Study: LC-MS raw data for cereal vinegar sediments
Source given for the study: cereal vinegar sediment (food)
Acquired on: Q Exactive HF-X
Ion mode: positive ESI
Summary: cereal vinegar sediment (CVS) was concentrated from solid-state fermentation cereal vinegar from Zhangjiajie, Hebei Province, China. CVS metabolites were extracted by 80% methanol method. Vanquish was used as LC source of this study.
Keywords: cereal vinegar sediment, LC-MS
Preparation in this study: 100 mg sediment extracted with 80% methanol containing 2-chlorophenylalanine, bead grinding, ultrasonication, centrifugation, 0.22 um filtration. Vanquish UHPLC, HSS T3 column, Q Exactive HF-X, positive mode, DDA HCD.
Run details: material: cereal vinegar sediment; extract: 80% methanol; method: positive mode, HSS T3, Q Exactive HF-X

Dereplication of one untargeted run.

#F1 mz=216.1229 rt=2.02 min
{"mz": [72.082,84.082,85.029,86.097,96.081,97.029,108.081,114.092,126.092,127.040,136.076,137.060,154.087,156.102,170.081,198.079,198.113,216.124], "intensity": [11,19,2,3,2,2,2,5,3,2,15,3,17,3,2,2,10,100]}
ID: Composition C10H18NO4+; not identified further.
Peak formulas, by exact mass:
  216.124: precursor
  198.113: C10H16NO3+
  170.081: C8H12NO3+
  156.102: C8H14NO2+
  154.087: C8H12NO2+
  137.060: C8H9O2+
  136.076: C8H10NO+
  127.040: C6H7O3+
  126.092: C7H12NO+
  114.092: C6H12NO+
  108.081: C7H10N+
  97.029: C5H5O2+
  96.081: C6H10N+
  86.097: C5H12N+
  85.029: C4H5O2+
  84.082: C5H10N+
  72.082: C4H10N+

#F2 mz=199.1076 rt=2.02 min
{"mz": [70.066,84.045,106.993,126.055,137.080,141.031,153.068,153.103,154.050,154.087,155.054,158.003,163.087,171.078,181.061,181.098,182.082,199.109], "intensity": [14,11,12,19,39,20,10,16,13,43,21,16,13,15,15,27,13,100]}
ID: Composition C9H15N2O3+; not identified further.
Peak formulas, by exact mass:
  199.109: precursor
  182.082: C9H12NO3+
  181.098: C9H13N2O2+
  171.078: C7H11N2O3+
  163.087: C9H11N2O+
  154.087: C8H12NO2+
  154.050: C7H8NO3+
  153.103: C8H13N2O+
  141.031: C5H5N2O3+
  126.055: C6H8NO2+
  84.045: C4H6NO+
  70.066: C4H8N+

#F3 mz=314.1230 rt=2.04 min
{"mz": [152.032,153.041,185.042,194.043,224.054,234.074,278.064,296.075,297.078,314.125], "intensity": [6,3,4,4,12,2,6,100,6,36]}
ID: Unknown.

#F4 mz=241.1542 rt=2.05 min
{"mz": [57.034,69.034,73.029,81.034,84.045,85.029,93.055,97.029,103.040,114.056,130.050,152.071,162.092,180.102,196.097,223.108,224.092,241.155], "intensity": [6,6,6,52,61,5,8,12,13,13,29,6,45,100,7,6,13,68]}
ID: Composition C12H21N2O3+; not identified further.
Peak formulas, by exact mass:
  241.155: precursor
  196.097: C10H14NO3+
  180.102: C10H14NO2+
  162.092: C10H12NO+
  152.071: C8H10NO2+
  130.050: C5H8NO3+
  114.056: C5H8NO2+
  103.040: C4H7O3+
  97.029: C5H5O2+
  93.055: C3H9O3+
  85.029: C4H5O2+
  84.045: C4H6NO+
  81.034: C5H5O+
  73.029: C3H5O2+
  69.034: C4H5O+
  57.034: C3H5O+

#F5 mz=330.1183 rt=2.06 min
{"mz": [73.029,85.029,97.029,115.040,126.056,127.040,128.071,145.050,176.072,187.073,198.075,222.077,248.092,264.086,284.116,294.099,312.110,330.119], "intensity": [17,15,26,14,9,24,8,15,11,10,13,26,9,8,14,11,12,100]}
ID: Likely formula C14H19NO8 ([M+H]+, ion C14H20NO8+).
Peak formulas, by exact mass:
  330.119: precursor
  312.110: C14H18NO7+
  294.099: C14H16NO6+
  248.092: C13H14NO4+
  222.077: C11H12NO4+
  176.072: C10H10NO2+
  145.050: C6H9O4+
  128.071: C6H10NO2+
  127.040: C6H7O3+
  126.056: C6H8NO2+
  115.040: C5H7O3+
  97.029: C5H5O2+
  85.029: C4H5O2+
  73.029: C3H5O2+

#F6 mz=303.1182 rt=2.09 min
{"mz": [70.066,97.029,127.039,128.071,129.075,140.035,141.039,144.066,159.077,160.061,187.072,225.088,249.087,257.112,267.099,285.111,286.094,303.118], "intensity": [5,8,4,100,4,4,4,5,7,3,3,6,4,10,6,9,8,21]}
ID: Composition C12H19N2O7+; not identified further. Likely class: Carboxylic acids and derivatives.
Peak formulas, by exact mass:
  303.118: precursor
  286.094: C12H16NO7+
  285.111: C12H17N2O6+
  267.099: C12H15N2O5+
  249.087: C12H13N2O4+
  225.088: C10H13N2O4+
  159.077: C6H11N2O3+
  144.066: C6H10NO3+
  128.071: C6H10NO2+
  97.029: C5H5O2+
  70.066: C4H8N+

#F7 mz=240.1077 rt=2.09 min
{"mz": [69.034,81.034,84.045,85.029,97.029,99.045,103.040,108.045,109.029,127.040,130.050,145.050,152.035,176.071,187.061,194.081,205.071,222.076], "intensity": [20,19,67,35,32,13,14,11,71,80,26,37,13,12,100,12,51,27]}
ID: Composition C8H18NO7+; not identified further.
Peak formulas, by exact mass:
  205.071: C8H13O6+
  187.061: C8H11O5+
  152.035: C7H6NO3+
  145.050: C6H9O4+
  127.040: C6H7O3+
  109.029: C6H5O2+
  103.040: C4H7O3+
  99.045: C5H7O2+
  97.029: C5H5O2+
  85.029: C4H5O2+
  81.034: C5H5O+
  69.034: C4H5O+

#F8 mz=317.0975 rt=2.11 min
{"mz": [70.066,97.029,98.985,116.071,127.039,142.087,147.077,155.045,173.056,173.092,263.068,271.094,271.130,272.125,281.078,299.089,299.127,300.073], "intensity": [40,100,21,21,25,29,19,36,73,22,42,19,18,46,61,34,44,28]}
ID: Unknown.

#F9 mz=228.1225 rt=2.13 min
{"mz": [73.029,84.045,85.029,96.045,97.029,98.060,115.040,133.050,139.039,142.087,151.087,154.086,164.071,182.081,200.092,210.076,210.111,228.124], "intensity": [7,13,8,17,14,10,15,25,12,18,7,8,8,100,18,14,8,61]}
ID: Composition C11H18NO4+; not identified further.
Peak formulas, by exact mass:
  228.124: precursor
  200.092: C9H14NO4+
  182.081: C9H12NO3+
  164.071: C9H10NO2+
  154.086: C8H12NO2+
  142.087: C7H12NO2+
  139.039: C7H7O3+
  133.050: C5H9O4+
  115.040: C5H7O3+
  98.060: C5H8NO+
  97.029: C5H5O2+
  96.045: C5H6NO+
  85.029: C4H5O2+
  84.045: C4H6NO+
  73.029: C3H5O2+

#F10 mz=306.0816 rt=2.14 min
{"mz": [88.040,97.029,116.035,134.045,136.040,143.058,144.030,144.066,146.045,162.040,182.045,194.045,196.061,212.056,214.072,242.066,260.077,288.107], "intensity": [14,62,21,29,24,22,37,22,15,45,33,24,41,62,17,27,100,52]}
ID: Best ion formula, uncertain: C11H16NO9+.
Peak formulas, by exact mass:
  260.077: C10H14NO7+
  242.066: C10H12NO6+
  214.072: C9H12NO5+
  212.056: C9H10NO5+
  196.061: C9H10NO4+
  194.045: C9H8NO4+
  182.045: C8H8NO4+
  162.040: C5H8NO5+
  146.045: C5H8NO4+
  144.066: C6H10NO3+
  144.030: C5H6NO4+
  136.040: C7H6NO2+
  134.045: C4H8NO4+
  116.035: C4H6NO3+
  97.029: C5H5O2+
  88.040: C3H6NO2+

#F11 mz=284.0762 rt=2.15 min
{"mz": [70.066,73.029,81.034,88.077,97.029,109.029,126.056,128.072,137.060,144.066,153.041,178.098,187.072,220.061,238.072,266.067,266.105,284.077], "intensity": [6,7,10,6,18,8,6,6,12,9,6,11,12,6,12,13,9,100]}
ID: Composition C12H14NO7+; not identified further. Another ion of the same compound would help confirm this.
Peak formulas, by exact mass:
  284.077: precursor
  266.067: C12H12NO6+
  238.072: C11H12NO5+
  220.061: C11H10NO4+
  144.066: C6H10NO3+
  137.060: C8H9O2+
  128.072: C6H10NO2+
  126.056: C6H8NO2+
  109.029: C6H5O2+
  97.029: C5H5O2+
  88.077: C4H10NO+
  81.034: C5H5O+
  73.029: C3H5O2+
  70.066: C4H8N+

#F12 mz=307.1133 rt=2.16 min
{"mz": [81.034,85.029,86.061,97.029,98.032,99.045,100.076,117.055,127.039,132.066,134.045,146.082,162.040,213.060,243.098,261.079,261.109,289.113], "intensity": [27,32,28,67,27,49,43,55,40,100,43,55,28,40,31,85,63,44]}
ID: Likely formula C11H18N2O8 ([M+H]+, ion C11H19N2O8+).
Peak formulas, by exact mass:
  261.109: C10H17N2O6+
  243.098: C10H15N2O5+
  162.040: C5H8NO5+
  146.082: C6H12NO3+
  134.045: C4H8NO4+
  132.066: C5H10NO3+
  127.039: C6H7O3+
  117.055: C5H9O3+
  100.076: C5H10NO+
  99.045: C5H7O2+
  97.029: C5H5O2+
  86.061: C4H8NO+
  85.029: C4H5O2+
  81.034: C5H5O+

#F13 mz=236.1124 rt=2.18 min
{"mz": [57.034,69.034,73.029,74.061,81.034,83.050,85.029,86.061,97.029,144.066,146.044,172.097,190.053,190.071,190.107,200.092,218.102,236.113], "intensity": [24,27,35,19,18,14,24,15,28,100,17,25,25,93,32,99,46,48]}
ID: Likely formula C9H17NO6 ([M+H]+, ion C9H18NO6+).
Peak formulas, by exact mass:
  236.113: precursor
  218.102: C9H16NO5+
  200.092: C9H14NO4+
  190.071: C7H12NO5+
  172.097: C8H14NO3+
  144.066: C6H10NO3+
  97.029: C5H5O2+
  86.061: C4H8NO+
  85.029: C4H5O2+
  83.050: C5H7O+
  81.034: C5H5O+
  74.061: C3H8NO+
  73.029: C3H5O2+
  69.034: C4H5O+
  57.034: C3H5O+

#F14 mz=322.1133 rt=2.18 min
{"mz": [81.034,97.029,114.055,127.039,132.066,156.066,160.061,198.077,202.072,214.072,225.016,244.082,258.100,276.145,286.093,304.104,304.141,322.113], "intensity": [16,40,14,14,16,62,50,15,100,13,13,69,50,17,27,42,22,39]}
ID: Composition C12H20NO9+; not identified further. Likely class: Carboxylic acids and derivatives.
Peak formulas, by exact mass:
  322.113: precursor
  304.104: C12H18NO8+
  286.093: C12H16NO7+
  244.082: C10H14NO6+
  214.072: C9H12NO5+
  202.072: C8H12NO5+
  198.077: C9H12NO4+
  160.061: C6H10NO4+
  156.066: C7H10NO3+
  132.066: C5H10NO3+
  127.039: C6H7O3+
  114.055: C5H8NO2+
  97.029: C5H5O2+
  81.034: C5H5O+

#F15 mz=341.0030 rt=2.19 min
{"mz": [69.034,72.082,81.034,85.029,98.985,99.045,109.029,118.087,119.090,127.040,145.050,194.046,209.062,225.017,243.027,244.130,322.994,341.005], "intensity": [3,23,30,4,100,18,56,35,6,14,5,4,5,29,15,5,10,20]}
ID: Likely formula C6H14O12P2 ([M+H]+, ion C6H15O12P2+). Likely class: Organooxygen compounds.
Peak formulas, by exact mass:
  341.005: precursor
  322.994: C6H13O11P2+
  243.027: C6H12O8P+
  145.050: C6H9O4+
  127.040: C6H7O3+
  109.029: C6H5O2+
  99.045: C5H7O2+
  98.985: H4O4P+
  85.029: C4H5O2+
  81.034: C5H5O+
Ranked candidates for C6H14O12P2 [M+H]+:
  1,6-di-O-phosphono-fructose, O=C(COP(=O)(O)O)C(O)C(O)C(O)COP(=O)(O)O: 0.16
  Fosfructose, O=P(O)(O)OCC1OC(O)(COP(=O)(O)O)C(O)C1O: 0.14
  1D-Myo-inositol 1,3-bisphosphate, O=P(O)(O)OC1C(O)C(O)C(O)C(OP(=O)(O)O)C1O: 0.09
  Glucose-1,6-diphosphate, O=P(O)(O)OCC1OC(OP(=O)(O)O)C(O)C(O)C1O: 0.07
  O=P(O)(O)OCC1OC(O)C(OP(=O)(O)O)C(O)C1O (in silico): 0.04
  not listed: 0.50

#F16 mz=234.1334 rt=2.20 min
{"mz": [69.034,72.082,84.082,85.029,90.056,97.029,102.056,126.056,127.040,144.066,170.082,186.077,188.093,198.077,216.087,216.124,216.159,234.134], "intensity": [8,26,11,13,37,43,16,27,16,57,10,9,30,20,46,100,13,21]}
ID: Composition C10H20NO5+; not identified further.
Peak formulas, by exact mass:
  234.134: precursor
  216.124: C10H18NO4+
  188.093: C8H14NO4+
  186.077: C8H12NO4+
  170.082: C8H12NO3+
  144.066: C6H10NO3+
  127.040: C6H7O3+
  126.056: C6H8NO2+
  102.056: C4H8NO2+
  97.029: C5H5O2+
  90.056: C3H8NO2+
  85.029: C4H5O2+
  84.082: C5H10N+
  72.082: C4H10N+
  69.034: C4H5O+

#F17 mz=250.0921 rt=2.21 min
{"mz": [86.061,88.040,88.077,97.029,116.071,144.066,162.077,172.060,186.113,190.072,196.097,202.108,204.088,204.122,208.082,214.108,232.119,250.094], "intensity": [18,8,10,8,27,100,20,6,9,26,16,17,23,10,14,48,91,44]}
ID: Composition C9H16NO7+; not identified further.
Peak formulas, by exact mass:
  250.094: precursor
  208.082: C7H14NO6+
  204.088: C8H14NO5+
  190.072: C7H12NO5+
  172.060: C7H10NO4+
  162.077: C6H12NO4+
  144.066: C6H10NO3+
  116.071: C5H10NO2+
  97.029: C5H5O2+
  88.077: C4H10NO+
  88.040: C3H6NO2+
  86.061: C4H8NO+

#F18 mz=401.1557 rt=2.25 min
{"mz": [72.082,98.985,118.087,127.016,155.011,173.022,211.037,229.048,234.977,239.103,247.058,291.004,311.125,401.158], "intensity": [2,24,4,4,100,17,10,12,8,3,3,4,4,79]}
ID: Not annotated.

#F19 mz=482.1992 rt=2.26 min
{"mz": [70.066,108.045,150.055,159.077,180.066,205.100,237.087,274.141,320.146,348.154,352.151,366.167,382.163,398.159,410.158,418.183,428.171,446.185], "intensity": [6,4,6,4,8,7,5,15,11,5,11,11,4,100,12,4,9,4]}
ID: No confident match or formula.

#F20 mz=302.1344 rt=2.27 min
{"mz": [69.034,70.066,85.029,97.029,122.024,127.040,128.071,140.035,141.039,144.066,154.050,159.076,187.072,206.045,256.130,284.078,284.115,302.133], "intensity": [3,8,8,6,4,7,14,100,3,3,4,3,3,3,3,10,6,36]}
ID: Likely formula C12H19N3O6 ([M+H]+, ion C12H20N3O6+).
Peak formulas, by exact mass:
  302.133: precursor
  140.035: C6H6NO3+
  128.071: C6H10NO2+
  127.040: C6H7O3+
  97.029: C5H5O2+
  85.029: C4H5O2+
  70.066: C4H8N+

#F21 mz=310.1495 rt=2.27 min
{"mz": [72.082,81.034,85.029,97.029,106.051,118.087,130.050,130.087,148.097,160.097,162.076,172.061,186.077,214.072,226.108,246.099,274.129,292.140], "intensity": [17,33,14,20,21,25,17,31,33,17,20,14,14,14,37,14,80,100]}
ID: Likely formula C12H23NO8 ([M+H]+, ion C12H24NO8+). Likely class: Carboxylic acids and derivatives.
Peak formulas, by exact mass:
  292.140: C12H22NO7+
  274.129: C12H20NO6+
  246.099: C10H16NO6+
  226.108: C11H16NO4+
  214.072: C9H12NO5+
  162.076: C6H12NO4+
  160.097: C7H14NO3+
  148.097: C6H14NO3+
  130.087: C6H12NO2+
  130.050: C5H8NO3+
  118.087: C5H12NO2+
  106.051: C3H8NO3+
  97.029: C5H5O2+
  85.029: C4H5O2+
  81.034: C5H5O+
  72.082: C4H10N+

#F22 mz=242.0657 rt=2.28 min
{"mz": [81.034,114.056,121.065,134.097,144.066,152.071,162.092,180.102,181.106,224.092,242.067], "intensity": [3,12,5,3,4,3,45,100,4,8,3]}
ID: Unassigned.

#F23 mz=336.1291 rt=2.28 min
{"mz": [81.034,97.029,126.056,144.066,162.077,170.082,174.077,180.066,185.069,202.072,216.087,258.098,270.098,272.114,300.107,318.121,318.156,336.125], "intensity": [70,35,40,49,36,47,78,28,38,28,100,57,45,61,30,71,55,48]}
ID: Composition C13H22NO9+; not identified further.
Peak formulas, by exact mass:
  318.121: C13H20NO8+
  272.114: C12H18NO6+
  270.098: C12H16NO6+
  258.098: C11H16NO6+
  216.087: C9H14NO5+
  202.072: C8H12NO5+
  185.069: C8H11NO4+•
  180.066: C9H10NO3+
  174.077: C7H12NO4+
  170.082: C8H12NO3+
  162.077: C6H12NO4+
  144.066: C6H10NO3+
  126.056: C6H8NO2+
  97.029: C5H5O2+
  81.034: C5H5O+

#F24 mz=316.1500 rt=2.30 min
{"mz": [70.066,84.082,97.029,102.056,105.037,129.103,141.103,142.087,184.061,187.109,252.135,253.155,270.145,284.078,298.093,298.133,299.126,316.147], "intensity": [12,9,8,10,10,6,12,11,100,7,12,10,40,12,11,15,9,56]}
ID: Composition C13H22N3O6+; not identified further.
Peak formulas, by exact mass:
  270.145: C12H20N3O4+
  252.135: C12H18N3O3+
  187.109: C8H15N2O3+
  184.061: C8H10NO4+
  142.087: C7H12NO2+
  141.103: C7H13N2O+
  129.103: C6H13N2O+
  102.056: C4H8NO2+
  97.029: C5H5O2+
  84.082: C5H10N+
  70.066: C4H8N+

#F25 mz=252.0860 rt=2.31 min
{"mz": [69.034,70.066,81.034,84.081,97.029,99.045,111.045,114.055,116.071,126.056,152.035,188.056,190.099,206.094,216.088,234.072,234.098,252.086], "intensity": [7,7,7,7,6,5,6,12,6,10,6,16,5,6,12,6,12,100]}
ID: Unknown.

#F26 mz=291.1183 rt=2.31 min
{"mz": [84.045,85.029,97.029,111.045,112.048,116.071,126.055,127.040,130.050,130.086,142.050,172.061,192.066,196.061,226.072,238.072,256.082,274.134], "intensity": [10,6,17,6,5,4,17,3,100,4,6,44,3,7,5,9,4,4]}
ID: Composition C11H19N2O7+; not identified further. Another ion of the same compound would help confirm this.
Peak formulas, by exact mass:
  256.082: C11H14NO6+
  238.072: C11H12NO5+
  226.072: C10H12NO5+
  196.061: C9H10NO4+
  172.061: C7H10NO4+
  142.050: C6H8NO3+
  130.050: C5H8NO3+
  126.055: C6H8NO2+
  116.071: C5H10NO2+
  111.045: C6H7O2+
  97.029: C5H5O2+
  85.029: C4H5O2+
  84.045: C4H6NO+

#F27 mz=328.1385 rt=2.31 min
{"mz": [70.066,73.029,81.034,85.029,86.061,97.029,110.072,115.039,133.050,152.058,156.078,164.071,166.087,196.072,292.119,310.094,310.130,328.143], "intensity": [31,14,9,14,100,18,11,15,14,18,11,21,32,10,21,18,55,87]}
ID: Not annotated.

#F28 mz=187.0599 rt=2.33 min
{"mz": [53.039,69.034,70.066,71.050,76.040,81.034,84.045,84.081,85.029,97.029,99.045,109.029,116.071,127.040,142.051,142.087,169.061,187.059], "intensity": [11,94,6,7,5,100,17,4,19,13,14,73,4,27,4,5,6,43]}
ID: Composition C8H11O5+; not identified further.
Peak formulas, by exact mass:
  187.059: precursor
  127.040: C6H7O3+
  109.029: C6H5O2+
  99.045: C5H7O2+
  97.029: C5H5O2+
  85.029: C4H5O2+
  81.034: C5H5O+
  71.050: C4H7O+
  69.034: C4H5O+
  53.039: C4H5+

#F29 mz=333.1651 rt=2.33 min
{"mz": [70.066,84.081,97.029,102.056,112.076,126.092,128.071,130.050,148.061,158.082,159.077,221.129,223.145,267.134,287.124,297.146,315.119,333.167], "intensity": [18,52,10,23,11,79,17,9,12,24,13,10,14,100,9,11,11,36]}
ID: Best ion formula, uncertain: C14H25N2O7+.
Peak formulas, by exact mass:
  333.167: precursor
  297.146: C14H21N2O5+
  287.124: C12H19N2O6+
  267.134: C13H19N2O4+
  223.145: C12H19N2O2+
  221.129: C12H17N2O2+
  159.077: C6H11N2O3+
  158.082: C7H12NO3+
  148.061: C5H10NO4+
  130.050: C5H8NO3+
  128.071: C6H10NO2+
  126.092: C7H12NO+
  112.076: C6H10NO+
  102.056: C4H8NO2+
  97.029: C5H5O2+
  84.081: C5H10N+
  70.066: C4H8N+
